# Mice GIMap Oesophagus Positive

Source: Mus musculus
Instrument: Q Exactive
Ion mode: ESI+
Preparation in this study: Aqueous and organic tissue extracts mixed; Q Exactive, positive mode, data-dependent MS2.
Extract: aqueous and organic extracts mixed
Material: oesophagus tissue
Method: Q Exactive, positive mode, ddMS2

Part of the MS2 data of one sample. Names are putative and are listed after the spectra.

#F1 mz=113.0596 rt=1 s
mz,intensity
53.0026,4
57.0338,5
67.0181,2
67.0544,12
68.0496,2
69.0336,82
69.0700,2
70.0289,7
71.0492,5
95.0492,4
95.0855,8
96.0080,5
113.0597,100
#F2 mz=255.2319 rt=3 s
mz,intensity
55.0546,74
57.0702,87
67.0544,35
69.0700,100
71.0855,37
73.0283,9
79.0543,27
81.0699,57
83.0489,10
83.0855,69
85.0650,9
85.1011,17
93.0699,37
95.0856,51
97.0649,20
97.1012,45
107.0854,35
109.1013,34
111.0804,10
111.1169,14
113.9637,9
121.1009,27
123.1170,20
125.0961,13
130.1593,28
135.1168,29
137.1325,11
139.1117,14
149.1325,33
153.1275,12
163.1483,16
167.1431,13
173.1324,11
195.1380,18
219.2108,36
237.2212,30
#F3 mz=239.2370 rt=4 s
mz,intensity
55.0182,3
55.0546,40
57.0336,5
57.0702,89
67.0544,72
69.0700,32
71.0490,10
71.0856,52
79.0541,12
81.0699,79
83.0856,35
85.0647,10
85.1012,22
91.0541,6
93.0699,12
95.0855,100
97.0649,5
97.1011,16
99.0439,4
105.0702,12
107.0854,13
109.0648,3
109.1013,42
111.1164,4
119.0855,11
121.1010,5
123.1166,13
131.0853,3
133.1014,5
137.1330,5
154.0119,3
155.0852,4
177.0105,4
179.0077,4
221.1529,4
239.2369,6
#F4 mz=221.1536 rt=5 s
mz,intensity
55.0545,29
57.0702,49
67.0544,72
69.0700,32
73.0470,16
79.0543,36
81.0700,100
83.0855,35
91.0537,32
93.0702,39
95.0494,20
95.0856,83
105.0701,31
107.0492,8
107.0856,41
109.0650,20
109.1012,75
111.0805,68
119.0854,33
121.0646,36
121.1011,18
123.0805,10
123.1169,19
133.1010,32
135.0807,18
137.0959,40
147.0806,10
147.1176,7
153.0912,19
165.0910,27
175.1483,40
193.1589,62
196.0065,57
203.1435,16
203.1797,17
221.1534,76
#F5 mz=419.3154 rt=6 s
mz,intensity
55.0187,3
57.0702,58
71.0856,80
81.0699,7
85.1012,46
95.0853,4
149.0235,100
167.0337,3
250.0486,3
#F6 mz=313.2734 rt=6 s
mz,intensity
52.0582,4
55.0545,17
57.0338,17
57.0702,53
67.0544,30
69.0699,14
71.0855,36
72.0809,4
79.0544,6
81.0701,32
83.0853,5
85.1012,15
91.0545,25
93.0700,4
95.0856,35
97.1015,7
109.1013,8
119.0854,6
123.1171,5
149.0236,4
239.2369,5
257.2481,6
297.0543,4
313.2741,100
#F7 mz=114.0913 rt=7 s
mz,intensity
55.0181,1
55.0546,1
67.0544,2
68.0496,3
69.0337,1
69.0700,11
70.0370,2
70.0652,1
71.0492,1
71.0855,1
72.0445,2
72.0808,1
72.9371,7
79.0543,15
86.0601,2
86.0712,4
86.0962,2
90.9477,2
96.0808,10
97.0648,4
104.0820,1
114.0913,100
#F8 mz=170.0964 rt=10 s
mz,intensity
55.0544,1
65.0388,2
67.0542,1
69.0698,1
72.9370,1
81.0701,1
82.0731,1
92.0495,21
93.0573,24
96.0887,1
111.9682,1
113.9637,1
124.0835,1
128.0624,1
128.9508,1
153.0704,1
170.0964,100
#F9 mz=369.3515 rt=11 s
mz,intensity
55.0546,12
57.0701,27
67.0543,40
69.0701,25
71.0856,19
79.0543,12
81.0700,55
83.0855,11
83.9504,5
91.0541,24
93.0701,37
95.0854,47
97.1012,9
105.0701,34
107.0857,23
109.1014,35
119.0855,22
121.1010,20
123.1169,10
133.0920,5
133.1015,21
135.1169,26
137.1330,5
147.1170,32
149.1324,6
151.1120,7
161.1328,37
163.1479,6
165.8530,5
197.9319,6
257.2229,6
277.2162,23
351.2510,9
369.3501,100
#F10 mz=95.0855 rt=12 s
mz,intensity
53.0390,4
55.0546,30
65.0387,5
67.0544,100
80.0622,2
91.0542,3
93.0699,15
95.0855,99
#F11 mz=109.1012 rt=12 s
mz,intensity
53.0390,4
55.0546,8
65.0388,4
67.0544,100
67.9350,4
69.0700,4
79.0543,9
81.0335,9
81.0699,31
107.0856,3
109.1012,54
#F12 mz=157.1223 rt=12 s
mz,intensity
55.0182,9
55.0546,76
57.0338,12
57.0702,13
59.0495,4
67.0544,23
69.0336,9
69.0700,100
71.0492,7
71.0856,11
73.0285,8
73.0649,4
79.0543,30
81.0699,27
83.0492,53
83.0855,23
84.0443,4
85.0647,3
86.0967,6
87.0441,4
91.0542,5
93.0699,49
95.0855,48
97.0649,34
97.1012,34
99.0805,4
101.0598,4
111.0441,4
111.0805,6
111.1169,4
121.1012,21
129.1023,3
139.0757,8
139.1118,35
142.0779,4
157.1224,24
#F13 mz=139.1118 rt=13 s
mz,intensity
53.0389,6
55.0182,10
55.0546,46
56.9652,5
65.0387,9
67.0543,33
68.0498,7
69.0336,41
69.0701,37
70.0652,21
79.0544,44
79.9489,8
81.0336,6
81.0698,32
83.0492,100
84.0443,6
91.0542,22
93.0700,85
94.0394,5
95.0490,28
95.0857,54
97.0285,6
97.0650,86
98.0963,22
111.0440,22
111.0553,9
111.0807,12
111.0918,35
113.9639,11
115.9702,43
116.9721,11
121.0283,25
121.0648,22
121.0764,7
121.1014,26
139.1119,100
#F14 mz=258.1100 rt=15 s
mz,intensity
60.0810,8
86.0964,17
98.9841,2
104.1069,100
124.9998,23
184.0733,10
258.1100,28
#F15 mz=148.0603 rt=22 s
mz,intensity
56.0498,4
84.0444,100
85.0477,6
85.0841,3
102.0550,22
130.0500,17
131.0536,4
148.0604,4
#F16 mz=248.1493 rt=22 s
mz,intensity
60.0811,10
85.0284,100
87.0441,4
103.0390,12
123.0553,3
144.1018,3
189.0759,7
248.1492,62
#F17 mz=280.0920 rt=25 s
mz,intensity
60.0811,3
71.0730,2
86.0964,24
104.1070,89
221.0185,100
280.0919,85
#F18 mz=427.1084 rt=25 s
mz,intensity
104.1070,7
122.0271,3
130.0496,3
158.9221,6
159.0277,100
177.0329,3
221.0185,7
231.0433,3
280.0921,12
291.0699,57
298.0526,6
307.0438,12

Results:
F1 (113.0596): The ion is C6H9O2+. May be an in-source fragment. Confidence 1.00.
Peaks: m/z 53.0026 C3HO+ (loss of C3H8O); m/z 57.0338 C3H5O+ (loss of C3H4O); m/z 67.0544 C5H7+ (loss of CH2O2); m/z 69.0336 C4H5O+ (loss of C2H4O); m/z 71.0492 C4H7O+ (loss of C2H2O); m/z 95.0492 C6H7O+ (loss of H2O); m/z 113.0597 C6H9O2+ (precursor)
F2 (255.2319): The ion is C16H31O2+. Class: Fatty Acyls. Confidence 1.00.
Peaks: m/z 55.0546 C4H7+; m/z 57.0702 C4H9+; m/z 67.0544 C5H7+; m/z 69.0700 C5H9+; m/z 71.0855 C5H11+; m/z 73.0283 C3H5O2+; m/z 79.0543 C6H7+; m/z 81.0699 C6H9+; m/z 83.0489 C5H7O+; m/z 83.0855 C6H11+; m/z 85.0650 C5H9O+; m/z 85.1011 C6H13+; m/z 93.0699 C7H9+; m/z 95.0856 C7H11+; m/z 97.0649 C6H9O+; m/z 97.1012 C7H13+; m/z 107.0854 C8H11+; m/z 109.1013 C8H13+; m/z 111.0804 C7H11O+; m/z 111.1169 C8H15+; m/z 121.1009 C9H13+; m/z 123.1170 C9H15+; m/z 125.0961 C8H13O+; m/z 135.1168 C10H15+; m/z 137.1325 C10H17+; m/z 139.1117 C9H15O+; m/z 153.1275 C10H17O+; m/z 167.1431 C11H19O+ (loss of C5H12O); m/z 219.2108 C16H27+ (loss of 2 H2O); m/z 237.2212 C16H29O+ (loss of H2O)
F3 (239.2370): The ion is C16H31O+. Confidence 1.00.
Peaks: m/z 55.0546 C4H7+; m/z 57.0336 C3H5O+; m/z 57.0702 C4H9+; m/z 67.0544 C5H7+; m/z 69.0700 C5H9+; m/z 71.0490 C4H7O+; m/z 71.0856 C5H11+; m/z 79.0541 C6H7+; m/z 81.0699 C6H9+; m/z 83.0856 C6H11+; m/z 85.0647 C5H9O+; m/z 85.1012 C6H13+; m/z 93.0699 C7H9+; m/z 95.0855 C7H11+; m/z 97.0649 C6H9O+; m/z 97.1011 C7H13+; m/z 107.0854 C8H11+; m/z 109.1013 C8H13+; m/z 121.1010 C9H13+; m/z 123.1166 C9H15+; m/z 137.1330 C10H17+; m/z 239.2369 C16H31O+ (precursor)
F4 (221.1536): The ion is C14H21O2+. Confidence 1.00.
Peaks: m/z 55.0545 C4H7+; m/z 57.0702 C4H9+; m/z 67.0544 C5H7+; m/z 69.0700 C5H9+; m/z 79.0543 C6H7+; m/z 81.0700 C6H9+; m/z 83.0855 C6H11+; m/z 91.0537 C7H7+; m/z 93.0702 C7H9+; m/z 95.0494 C6H7O+; m/z 95.0856 C7H11+; m/z 105.0701 C8H9+; m/z 107.0492 C7H7O+; m/z 107.0856 C8H11+; m/z 109.0650 C7H9O+; m/z 109.1012 C8H13+; m/z 111.0805 C7H11O+; m/z 119.0854 C9H11+; m/z 121.0646 C8H9O+; m/z 121.1011 C9H13+; m/z 123.0805 C8H11O+ (loss of C6H10O); m/z 123.1169 C9H15+ (loss of C5H6O2); m/z 133.1010 C10H13+ (loss of C4H8O2); m/z 135.0807 C9H11O+ (loss of C5H10O); m/z 137.0959 C9H13O+ (loss of C5H8O); m/z 147.0806 C10H11O+ (loss of C4H10O); m/z 147.1176 C11H15+ (loss of C3H6O2); m/z 153.0912 C9H13O2+ (loss of C5H8); m/z 165.0910 C10H13O2+ (loss of C4H8); m/z 175.1483 C13H19+ (loss of CH2O2); m/z 193.1589 C13H21O+ (loss of CO); m/z 203.1435 C14H19O+ (loss of H2O); m/z 221.1534 C14H21O2+ (precursor)
F5 (419.3154): Level 4: C26H43O4+.
Peaks: m/z 57.0702 C4H9+; m/z 71.0856 C5H11+; m/z 81.0699 C6H9+; m/z 85.1012 C6H13+; m/z 95.0853 C7H11+; m/z 149.0235 C8H5O3+
F6 (313.2734): The ion is C19H37O3+. Class: Glycerolipids. Confidence 1.00.
Peaks: m/z 55.0545 C4H7+; m/z 57.0338 C3H5O+; m/z 57.0702 C4H9+; m/z 67.0544 C5H7+; m/z 69.0699 C5H9+; m/z 71.0855 C5H11+; m/z 79.0544 C6H7+; m/z 81.0701 C6H9+; m/z 83.0853 C6H11+; m/z 85.1012 C6H13+; m/z 91.0545 C7H7+; m/z 93.0700 C7H9+; m/z 95.0856 C7H11+; m/z 97.1015 C7H13+; m/z 109.1013 C8H13+; m/z 119.0854 C9H11+; m/z 123.1171 C9H15+; m/z 239.2369 C16H31O+ (loss of C3H6O2); m/z 257.2481 C16H33O2+ (loss of C3H4O); m/z 313.2741 C19H37O3+ (precursor)
F7 (114.0913): The ion is C6H12NO+.
Peaks: m/z 55.0181 C3H3O+ (loss of C3H9N); m/z 55.0546 C4H7+ (loss of C2H5NO); m/z 67.0544 C5H7+ (loss of CH5NO); m/z 68.0496 C4H6N+ (loss of C2H6O); m/z 69.0337 C4H5O+ (loss of C2H7N); m/z 69.0700 C5H9+ (loss of CH3NO); m/z 70.0652 C4H8N+ (loss of C2H4O); m/z 71.0492 C4H7O+ (loss of C2H5N); m/z 71.0855 C5H11+ (loss of HNCO); m/z 72.0445 C3H6NO+ (loss of C3H6); m/z 72.0808 C4H10N+ (loss of C2H2O); m/z 79.0543 C6H7+ (loss of H2O + NH3); m/z 86.0601 C4H8NO+ (loss of C2H4); m/z 86.0962 C5H12N+ (loss of CO); m/z 96.0808 C6H10N+ (loss of H2O); m/z 97.0648 C6H9O+ (loss of NH3); m/z 114.0913 C6H12NO+ (precursor)
F8 (170.0964): The ion is C12H12N+.
Peaks: m/z 65.0388 C5H5+; m/z 67.0542 C5H7+; m/z 81.0701 C6H9+ (loss of C6H3N); m/z 92.0495 C6H6N+ (loss of C6H6); m/z 93.0573 C6H7N+•; m/z 153.0704 C12H9+ (loss of NH3); m/z 170.0964 C12H12N+ (precursor)
F9 (369.3515): The ion is C27H45+. Confidence 1.00.
Peaks: m/z 55.0546 C4H7+; m/z 57.0701 C4H9+; m/z 67.0543 C5H7+; m/z 69.0701 C5H9+; m/z 71.0856 C5H11+; m/z 79.0543 C6H7+; m/z 81.0700 C6H9+; m/z 83.0855 C6H11+; m/z 91.0541 C7H7+; m/z 93.0701 C7H9+; m/z 95.0854 C7H11+; m/z 97.1012 C7H13+; m/z 105.0701 C8H9+; m/z 107.0857 C8H11+; m/z 109.1014 C8H13+; m/z 119.0855 C9H11+; m/z 121.1010 C9H13+; m/z 123.1169 C9H15+; m/z 133.1015 C10H13+; m/z 135.1169 C10H15+; m/z 137.1330 C10H17+; m/z 147.1170 C11H15+; m/z 149.1324 C11H17+; m/z 161.1328 C12H17+; m/z 163.1479 C12H19+; m/z 369.3501 C27H45+ (precursor)
F10 (95.0855): The ion is C7H11+. Confidence 1.00.
Peaks: m/z 53.0390 C4H5+ (loss of C3H6); m/z 55.0546 C4H7+ (loss of C3H4); m/z 65.0387 C5H5+ (loss of C2H6); m/z 67.0544 C5H7+ (loss of C2H4); m/z 95.0855 C7H11+ (precursor)
F11 (109.1012): The ion is C8H13+.
Peaks: m/z 55.0546 C4H7+ (loss of C4H6); m/z 65.0388 C5H5+ (loss of C3H8); m/z 67.0544 C5H7+ (loss of C3H6); m/z 69.0700 C5H9+ (loss of C3H4); m/z 79.0543 C6H7+ (loss of C2H6); m/z 81.0699 C6H9+ (loss of C2H4); m/z 109.1012 C8H13+ (precursor)
F12 (157.1223): Likely formula C9H16O2 ([M+H]+, ion C9H17O2+). Class: Lactones.
Peaks: m/z 55.0182 C3H3O+; m/z 55.0546 C4H7+; m/z 57.0338 C3H5O+; m/z 57.0702 C4H9+; m/z 67.0544 C5H7+ (loss of C4H10O2); m/z 69.0336 C4H5O+ (loss of C5H12O); m/z 69.0700 C5H9+ (loss of C4H8O2); m/z 71.0492 C4H7O+ (loss of C5H10O); m/z 71.0856 C5H11+ (loss of C4H6O2); m/z 73.0285 C3H5O2+ (loss of C6H12); m/z 73.0649 C4H9O+ (loss of C5H8O); m/z 79.0543 C6H7+ (loss of C3H10O2); m/z 81.0699 C6H9+ (loss of C3H8O2); m/z 83.0492 C5H7O+ (loss of C4H10O); m/z 83.0855 C6H11+ (loss of C3H6O2); m/z 87.0441 C4H7O2+ (loss of C5H10); m/z 91.0542 C7H7+ (loss of C2H10O2); m/z 93.0699 C7H9+ (loss of C2H8O2); m/z 95.0855 C7H11+ (loss of C2H6O2); m/z 97.0649 C6H9O+ (loss of C3H8O); m/z 97.1012 C7H13+ (loss of C2H4O2); m/z 99.0805 C6H11O+ (loss of C3H6O); m/z 101.0598 C5H9O2+ (loss of C4H8); m/z 111.0805 C7H11O+ (loss of C2H6O); m/z 111.1169 C8H15+ (loss of CH2O2); m/z 121.1012 C9H13+ (loss of 2 H2O); m/z 139.1118 C9H15O+ (loss of H2O); m/z 157.1224 C9H17O2+ (precursor)
Chance of each structure for C9H16O2 [M+H]+: Hept-trans-2-en-1-yl acetate, CCCCC=CCOC(C)=O 0.07; hex-2-en-1-yl propanoate, CCCC=CCOC(=O)CC 0.06; Delta-nonalactone, CCCCC1CCCC(=O)O1 0.04; Allyl hexanoate, C=CCOC(=O)CCCCC 0.03; something else 0.80
F13 (139.1118): The ion is best explained as C9H15O+. Possibly an in-source product of F12.
Peaks: m/z 53.0389 C4H5+ (loss of C5H10O); m/z 55.0182 C3H3O+ (loss of C6H12); m/z 55.0546 C4H7+ (loss of C5H8O); m/z 65.0387 C5H5+ (loss of C4H10O); m/z 67.0543 C5H7+ (loss of C4H8O); m/z 69.0336 C4H5O+ (loss of C5H10); m/z 69.0701 C5H9+ (loss of C4H6O); m/z 79.0544 C6H7+ (loss of C3H8O); m/z 81.0336 C5H5O+ (loss of C4H10); m/z 81.0698 C6H9+ (loss of C3H6O); m/z 83.0492 C5H7O+ (loss of C4H8); m/z 91.0542 C7H7+ (loss of C2H8O); m/z 93.0700 C7H9+ (loss of C2H6O); m/z 95.0490 C6H7O+ (loss of C3H8); m/z 95.0857 C7H11+ (loss of C2H4O); m/z 97.0650 C6H9O+ (loss of C3H6); m/z 111.0807 C7H11O+ (loss of C2H4); m/z 121.1014 C9H13+ (loss of H2O); m/z 139.1119 C9H15O+ (precursor)
F14 (258.1100): Unassigned.
F15 (148.0603): Level 2: glutamic acid | C5H9NO4 | [M+H]+ | NC(CCC(=O)O)C(=O)O. Class: Organic acids and derivatives > Carboxylic acids and derivatives.
Peaks: m/z 56.0498 C3H6N+ (loss of C2H4O4); m/z 84.0444 C4H6NO+ (loss of CH2O2 + H2O); m/z 102.0550 C4H8NO2+ (loss of CH2O2); m/z 130.0500 C5H8NO3+ (loss of H2O); m/z 148.0604 C5H10NO4+ (precursor)
F16 (248.1493): [M+H]+ of CAR 4:0;O, C11H21NO5; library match, given at the level the spectrum supports. Belongs to acylcarnitine.
Peaks: m/z 60.0811 C3H10N+; m/z 85.0284 C4H5O2+; m/z 103.0390 C4H7O3+; m/z 144.1018 C7H14NO2+; m/z 189.0759 C8H13O5+ (loss of C3H9N); m/z 248.1492 C11H22NO5+ (precursor)
F17 (280.0920): Glycero-3-phosphocholine, C8H20NO6P, [M+Na]+, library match (level 2). SMILES C(O)C(O)COP(=O)([O-])OCC[N+](C)(C)C.
Peaks: m/z 60.0811 C3H10N+ protonated trimethylamine; m/z 86.0964 C5H12N+; m/z 104.1070 C5H14NO+ choline; m/z 221.0185 C5H11NaO6P+ (loss of C3H9N); m/z 280.0919 C8H20NNaO6P+ (precursor)
F18 (427.1084): No confident match or formula.
